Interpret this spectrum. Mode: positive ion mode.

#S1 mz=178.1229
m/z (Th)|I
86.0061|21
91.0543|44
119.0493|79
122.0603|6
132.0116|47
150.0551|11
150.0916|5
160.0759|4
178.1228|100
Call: Main product ions: 119.0493 C8H7O+, 91.0543 C7H7+. Composition C11H16NO+; not identified further. Confidence 0.99. Retention time: 305 s.

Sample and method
Source: Solanum lycopersicum
Mass spectrometer: Q Exactive
Study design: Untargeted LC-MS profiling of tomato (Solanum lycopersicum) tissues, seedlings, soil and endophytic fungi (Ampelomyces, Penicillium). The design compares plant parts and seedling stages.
Extract: methanol-water (1:1)
Method: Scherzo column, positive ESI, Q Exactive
Material: Skin
Project: Tomato Endophyte Positive Mode
